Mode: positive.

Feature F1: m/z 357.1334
strong (>30%): 193.050 [C10H9O4+] 107.049 [C7H7O+] 163.039 [C9H7O3+] 177.055 [C10H9O3+]
medium (5-30%): 161.023 [C9H5O3+] 137.059 [C8H9O2+] 179.070 [C10H11O3+] 145.028 [C9H5O2+] 123.044 [C7H7O2+] 153.055 [C8H9O3+] 357.132 [precursor] 163.075 [C10H11O2+] 133.029 [C8H5O2+] 149.059 [C9H9O2+]
Result: Composition C20H21O6+; not identified further. It comes off at 4.1 min.

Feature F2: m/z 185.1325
strong (>30%): 185.133 [precursor] 143.086 [C11H11+]
medium (5-30%): 157.101 [C12H13+] 129.070 [C10H9+] 105.070 [C8H9+]
weak (<5%): 170.109 [C13H14+•] 93.070 [C7H9+] 142.078 156.093 128.062 144.094 91.055 [C7H7+] 84.960 55.055 [C4H7+]
Result: Composition C14H17+; not identified further. It comes off at 4.1 min.

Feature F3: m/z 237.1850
strong (>30%): 83.050 [C5H7O+] 121.101 [C9H13+]
medium (5-30%): 237.185 [precursor] 219.175 [C15H23O+] 109.102 [C8H13+] 55.055 [C4H7+]
weak (<5%): 147.116 81.071 135.117 95.086 137.060 119.086 201.164 163.112
Result: Composition C15H25O2+; not identified further. It comes off at 4.1 min.

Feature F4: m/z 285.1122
strong (>30%): 285.112 [precursor] 161.060 [C10H9O2+] 253.086 [C16H13O3+] 225.091 [C15H13O2+]
medium (5-30%): 221.060 [C15H9O2+] 193.064 [C14H9O+] 146.036 270.089 165.070 [C13H9+]
weak (<5%): 238.063 210.068 254.094 137.060 222.066
Result: Composition C17H17O4+; not identified further. It comes off at 3.8 min.

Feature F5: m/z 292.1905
strong (>30%): 119.086 [C9H11+] 114.092 [C6H12NO+] 292.190 [precursor] 182.118 [C10H16NO2+]
medium (5-30%): 72.081 [C4H10N+] 69.034 [C4H5O+] 140.107 [C8H14NO+] 107.086 [C8H11+] 215.143 [C15H19O+] 232.169 [C15H22NO+] 151.112 [C10H15O+] 161.096 [C11H13O+] 133.101 [C10H13+] 109.065 [C7H9O+]
Result: Composition C17H26NO3+; not identified further. It comes off at 4.0 min.

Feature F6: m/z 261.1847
strong (>30%): 83.050 [C5H7O+] 261.182
medium (5-30%): 163.112 [C11H15O+] 105.070 [C8H9+] 121.101 [C9H13+] 119.086 [C9H11+] 145.101 [C11H13+] 55.055 [C4H7+]
weak (<5%): 159.117 [C12H15+] 243.174 85.065 151.075 163.076 177.055
Result: Composition C17H25O2+; not identified further. It comes off at 4.0 min.

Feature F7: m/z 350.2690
strong (>30%): 172.133 [C9H18NO2+]
medium (5-30%): 126.128 [C8H16N+] 119.086 [C9H11+] 86.097 [C5H12N+] 132.102 [C6H14NO2+]
weak (<5%): 107.050 350.267 [precursor] 147.044 145.101 121.102 163.111 119.049 79.963 60.988
Result: Composition C21H36NO3+; not identified further. Class: Carboxylic acids and derivatives. It comes off at 4.1 min.

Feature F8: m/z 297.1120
strong (>30%): 297.112 [precursor] 173.060 [C11H9O2+] 177.055 [C10H9O3+] 107.049 [C7H7O+] 147.044 [C9H7O2+]
medium (5-30%): 137.060 [C8H9O2+] 145.028 [C9H5O2+] 203.070 [C12H11O3+] 145.065 [C10H9O+] 119.049 [C8H7O+] 219.080 [C16H11O+] 121.029 [C7H5O2+] 237.091 [C16H13O2+] 247.075 [C17H11O2+]
Result: Composition C18H17O4+; not identified further. It comes off at 3.9 min.

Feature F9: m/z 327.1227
strong (>30%): 327.123 [precursor] 177.055 [C10H9O3+] 137.060 [C8H9O2+] 203.070 [C12H11O3+] 145.029 [C9H5O2+]
medium (5-30%): 175.075 [C11H11O2+] 163.039 [C9H7O3+] 171.044 [C11H7O2+] 147.044 [C9H7O2+] 107.049 [C7H7O+] 143.049 [C10H7O+] 149.060 [C9H9O2+] 277.087 [C18H13O3+] 151.040 [C8H7O3+]
Result: Composition C19H19O5+; not identified further. Class: Cinnamic acids and derivatives. It comes off at 4.1 min.

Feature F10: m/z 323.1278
strong (>30%): 107.050 [C7H7O+] 137.060 [C8H9O2+] 255.102 [C16H15O3+] 229.086 [C14H13O3+] 223.075 [C15H11O2+]
medium (5-30%): 131.049 [C9H7O+] 323.128 [precursor] 197.060 [C13H9O2+] 147.044 [C9H7O2+] 161.060 [C10H9O2+] 199.076 [C13H11O2+] 121.029 [C7H5O2+] 195.081 [C14H11O+] 151.039 [C8H7O3+]
Result: Ion C20H19O4+, likely [M+H]+ of C20H18O4; structure open. It comes off at 4.2 min.
Possible structures for C20H18O4 [M+H]+ (probability): COc1cc(C=CC(=O)C=CC=Cc2ccc(O)cc2)ccc1O, p=41%; COc1cc(C=CC=CC(=O)C=Cc2ccc(O)cc2)ccc1O, p=5%; not listed, p=54%

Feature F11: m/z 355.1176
strong (>30%): 147.044 [C9H7O2+] 193.050 [C10H9O4+]
medium (5-30%): 161.023 [C9H5O3+] 271.096 [C16H15O4+] 133.028 [C8H5O2+] 239.070 [C15H11O3+] 355.117 [precursor] 191.070 [C11H11O3+] 137.059 [C8H9O2+] 131.049 [C9H7O+] 136.062 119.049 [C8H7O+] 189.055 [C11H9O3+]
weak (<5%): 177.055 [C10H9O3+]
Result: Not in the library, but it fragments like Demethoxycurcumin (COc1cc(C=CC(=O)CC(=O)C=Cc2ccc(O)cc2)ccc1O) offset by +15.9949 = +O. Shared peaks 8, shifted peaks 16. That gives C20H18O6 ([M+H]+). Suggests an extra oxygen (hydroxylated or oxidized form). Treat the relationship as a lead only. It comes off at 4.2 min.

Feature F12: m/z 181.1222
strong (>30%): 121.101 [C9H13+]
medium (5-30%): 181.122 [precursor] 81.070 [C6H9+] 163.112 [C11H15O+] 93.070 [C7H9+] 135.117 [C10H15+]
weak (<5%): 107.086 [C8H11+] 69.034 [C4H5O+] 140.068 116.972 119.086 145.101 79.055 105.070
Result: Ion C11H17O2+, likely [M+H]+ of C11H16O2; structure open. It comes off at 3.9 min.

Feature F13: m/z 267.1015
strong (>30%): 267.102 [precursor] 107.050 [C7H7O+] 147.044 [C9H7O2+] 173.060 [C11H9O2+]
medium (5-30%): 145.065 [C10H9O+] 119.049 [C8H7O+] 83.050 [C5H7O+] 121.029 [C7H5O2+] 249.092 [C17H13O2+] 123.044 [C7H7O2+] 231.081 [C17H11O+]
weak (<5%): 117.070 [C9H9+] 199.076 [C13H11O2+] 131.049 [C9H7O+]
Result: Composition C17H15O3+; not identified further. It comes off at 3.8 min.

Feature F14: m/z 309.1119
strong (>30%): 147.044 [C9H7O2+] 225.091 [C15H13O2+]
medium (5-30%): 309.112 [precursor] 131.049 [C9H7O+] 119.049 [C8H7O+] 107.049 [C7H7O+]
weak (<5%): 121.065 [C8H9O+] 189.055 [C11H9O3+] 121.029 [C7H5O2+] 123.044 215.070 [C13H11O3+] 91.055
Result: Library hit: Bisdemethoxycurcumin; C19H16O4; [M+H]+; O=C(C=Cc1ccc(O)cc1)CC(=O)C=Cc1ccc(O)cc1. Ambiguous: 5-hydroxy-1,7-bis(4-hydroxyphenyl)hepta-1,4,6-trien-3-one (O=C(C=Cc1ccc(O)cc1)C=C(O)C=Cc1ccc(O)cc1) fits too. Belongs to Phenylpropanoids and polyketides > Diarylheptanoids. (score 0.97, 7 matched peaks). It comes off at 3.8 min.

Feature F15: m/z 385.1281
strong (>30%): 177.055 [C10H9O3+] 193.050 [C10H9O4+]
medium (5-30%): 161.023 [C9H5O3+] 145.028 [C9H5O2+] 301.107 [C17H17O5+] 161.060 [C10H9O2+] 133.028 [C8H5O2+] 191.070 [C11H11O3+] 269.081 [C16H13O4+] 175.075 [C11H11O2+] 385.128 [precursor] 219.065 [C12H11O4+] 261.075 [C14H13O5+] 151.075 [C9H11O2+]
Result: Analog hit: a known compound | COc1ccc(C=CC(=O)CC(=O)C=Cc2cccc(O)c2OC)cc1O | [M+H]+ | delta +15.9949 | +O. (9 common, 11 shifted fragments) So [M+H]+ of C21H20O7. Treat the relationship as a lead only. It comes off at 4.2 min.

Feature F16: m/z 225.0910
strong (>30%): 131.049 [C9H7O+] 225.091 [precursor]
medium (5-30%): 177.055 107.050 [C7H7O+] 197.096 [C14H13O+] 145.029 [C9H5O2+] 210.068
weak (<5%): 179.086 [C14H11+] 182.073 124.088 161.097
Result: Composition C15H13O2+; not identified further. It comes off at 4.1 min.

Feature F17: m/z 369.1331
strong (>30%): 177.055 [C10H9O3+] 145.028 [C9H5O2+]
medium (5-30%): 285.112 [C17H17O4+] 161.060 [C10H9O2+] 253.086 [C16H13O3+] 175.075 [C11H11O2+] 151.075 [C9H11O2+]
weak (<5%): 245.081 [C14H13O4+] 151.039 [C8H7O3+] 369.133 [precursor] 117.034 [C8H5O+] 219.065 [C12H11O4+] 225.091 [C15H13O2+] 137.060 [C8H9O2+]
Result: Level 2: curcumin | C21H20O6 | [M+H]+ | O(C)c1cc(C=CC(=O)CC(=O)C=Cc2ccc(O)c(OC)c2)ccc1O Could also be COc1cc(C=CC(=O)C=C(O)C=Cc2ccc(O)c(OC)c2)ccc1O. Compound class: Diarylheptanoids. It comes off at 3.8 min.

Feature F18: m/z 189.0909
strong (>30%): 189.091 [precursor] 119.086 [C9H11+] 133.101 [C10H13+] 107.050 [C7H7O+] 146.067 147.117 105.070 [C8H9+] 147.080 [C10H11O+]
medium (5-30%): 95.086 161.096 [C11H13O+] 174.068 [C11H10O2+•] 81.071 [C6H9+] 147.044 [C9H7O2+] 107.086 [C8H11+]
Result: Composition C12H13O2+; not identified further. It comes off at 4.1 min.

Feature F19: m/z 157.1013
strong (>30%): 157.101 [precursor] 142.078 [C11H10+•] 129.070 [C10H9+]
medium (5-30%): 115.964 133.975
weak (<5%): 74.938 128.062 141.070 [C11H9+] 115.055 [C9H7+] 91.055 146.067 92.949 119.086 106.993
Result: Composition C12H13+; not identified further. It comes off at 4.2 min.

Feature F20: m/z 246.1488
strong (>30%): 246.149 [precursor]
medium (5-30%): 149.084 [C9H11NO+•] 162.091 [C10H12NO+] 148.076 [C9H10NO+] 190.086 [C11H12NO2+]
weak (<5%): 83.050 [C5H7O+] 162.063 163.099 197.091
Result: Ion C15H20NO2+, likely [M+H]+ of C15H19NO2; structure open. It comes off at 4.1 min.
Possible structures for C15H19NO2 [M+H]+ (probability): COc1ccc2c(c1)CCCN2C(=O)C=C(C)C (in silico), p=7%; N-[2-(4-methoxyphenyl)ethenyl]-N,3-dimethylbut-2-enamide, COc1ccc(C=CN(C)C(=O)C=C(C)C)cc1, p=6%; COc1ccc2c(c1)CCCN2C(=O)C1CC1C, p=3%; not listed, p=84%

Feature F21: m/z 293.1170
strong (>30%): 107.050 [C7H7O+] 225.091 [C15H13O2+]
medium (5-30%): 131.049 [C9H7O+] 199.075 [C13H11O2+] 293.117 [precursor] 121.029 [C7H5O2+] 147.044 [C9H7O2+] 173.060 [C11H9O2+]
weak (<5%): 171.080 181.065 133.065 145.065 197.096 187.075
Result: Composition C19H17O3+; not identified further. It comes off at 4.1 min.

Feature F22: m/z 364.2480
strong (>30%): 208.133 [C12H18NO2+]
medium (5-30%): 364.249 [precursor]
weak (<5%): 83.050 [C5H7O+] 243.758 86.113 228.144
Result: Composition C21H34NO4+; not identified further. It comes off at 4.0 min.

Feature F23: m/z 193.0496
strong (>30%): 133.029 [C8H5O2+] 161.023 [C9H5O3+]
medium (5-30%): 193.049 [precursor] 151.039 [C8H7O3+] 165.055 [C9H9O3+] 105.070 [C8H9+] 147.117 161.059 133.101 133.065 105.034 [C7H5O+] 119.049 [C8H7O+] 119.086 175.076
Result: Composition C10H9O4+; not identified further. It comes off at 4.2 min.

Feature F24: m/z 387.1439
strong (>30%): 193.050 [C10H9O4+] 137.060 [C8H9O2+] 161.023 [C9H5O3+]
medium (5-30%): 133.029 [C8H5O2+]
weak (<5%): 177.055 179.070 175.039 151.039 191.070 147.044
Result: Composition C21H23O7+; not identified further. Class: Diarylheptanoids. It comes off at 4.2 min.

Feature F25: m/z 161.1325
strong (>30%): 161.132 [precursor] 105.070 [C8H9+] 119.086 [C9H11+] 146.036
medium (5-30%): 133.101 [C10H13+] 143.086 81.070 [C6H9+] 91.055 [C7H7+] 93.070 [C7H9+] 69.071 [C5H9+] 133.065
weak (<5%): 69.034 128.062 55.055 [C4H7+]
Result: Composition C12H17+; not identified further. It comes off at 3.9 min.

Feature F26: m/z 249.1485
strong (>30%): 83.050 [C5H7O+]
medium (5-30%): 249.149 [precursor] 151.075 [C9H11O2+] 165.091 [C10H13O2+] 203.143 [C14H19O+] 123.081 [C8H11O+]
weak (<5%): 125.096 [C8H13O+] 55.055 [C4H7+] 119.086 [C9H11+] 231.138 105.070 109.065 161.096 69.034
Result: Composition C15H21O3+; not identified further. It comes off at 4.3 min.

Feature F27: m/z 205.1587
strong (>30%): 205.159 [precursor] 187.148 [C14H19+] 147.117 [C11H15+]
medium (5-30%): 83.050 [C5H7O+] 145.101 [C11H13+] 107.086 [C8H11+] 105.070 [C8H9+] 119.086 [C9H11+] 121.101 [C9H13+] 81.071 [C6H9+] 149.096 [C10H13O+] 177.164 [C13H21+] 95.086 [C7H11+] 135.081 [C9H11O+]
Result: Composition C14H21O+; not identified further. It comes off at 3.8 min.

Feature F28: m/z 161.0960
strong (>30%): 161.096 [precursor]
medium (5-30%): 119.086 [C9H11+] 143.086 [C11H11+] 105.070 [C8H9+] 133.101 [C10H13+] 91.055 [C7H7+] 128.062 [C10H8+•]
weak (<5%): 138.078 146.036 81.071 [C6H9+] 146.073 133.029 69.034 [C4H5O+] 133.065 [C9H9O+]
Result: Composition C11H13O+; not identified further. It comes off at 4.2 min.

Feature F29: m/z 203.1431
strong (>30%): 203.143 [precursor] 143.086 [C11H11+] 161.096 [C11H13O+] 147.080 [C10H11O+] 157.101 [C12H13+] 185.132 [C14H17+]
medium (5-30%): 175.112 [C12H15O+] 105.070 [C8H9+] 147.117 [C11H15+] 91.055 [C7H7+] 81.070 [C6H9+] 95.086 [C7H11+] 133.101 [C10H13+] 119.086 [C9H11+]
Result: Composition C14H19O+; not identified further. It comes off at 4.1 min.

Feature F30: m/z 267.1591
strong (>30%): 83.050 [C5H7O+]
medium (5-30%): 151.076 [C9H11O2+] 135.117 [C10H15+] 121.102 [C9H13+] 145.101 [C11H13+] 163.112 [C11H15O+] 147.117 [C11H15+] 149.096 [C10H13O+] 203.144 [C14H19O+] 267.160 [precursor] 119.086 [C9H11+] 105.070 [C8H9+] 249.149 [C15H21O3+] 161.133 [C12H17+]
Result: Composition C15H23O4+; not identified further. It comes off at 4.2 min.

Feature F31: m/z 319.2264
strong (>30%): 319.227 [precursor] 109.102 [C8H13+] 135.080 [C9H11O+] 95.049 [C6H7O+] 259.166
medium (5-30%): 137.096 [C9H13O+] 95.086 [C7H11+] 123.117 [C9H15+] 99.045 [C5H7O2+] 69.071 [C5H9+] 107.086 [C8H11+] 83.050 [C5H7O+] 93.070 [C7H9+] 121.102 [C9H13+]
Result: Composition C20H31O3+; not identified further. It comes off at 3.9 min.

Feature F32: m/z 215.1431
strong (>30%): 83.050 [C5H7O+] 145.065 [C10H9O+] 131.086 [C10H11+]
medium (5-30%): 117.070 [C9H9+] 215.143 [precursor] 55.055 [C4H7+] 197.132 [C15H17+]
weak (<5%): 133.065 157.101 121.065 91.055 159.080 155.085 85.065
Result: Composition C15H19O+; not identified further. It comes off at 4.1 min.

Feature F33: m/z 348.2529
strong (>30%): 172.133 [C9H18NO2+]
medium (5-30%): 119.086 [C9H11+] 126.128 [C8H16N+] 86.097 [C5H12N+] 132.102 [C6H14NO2+]
weak (<5%): 73.926
Result: Composition C21H34NO3+; not identified further. It comes off at 3.9 min.

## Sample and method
Source given for the study: Homo sapiens
MS platform: Q Exactive
Run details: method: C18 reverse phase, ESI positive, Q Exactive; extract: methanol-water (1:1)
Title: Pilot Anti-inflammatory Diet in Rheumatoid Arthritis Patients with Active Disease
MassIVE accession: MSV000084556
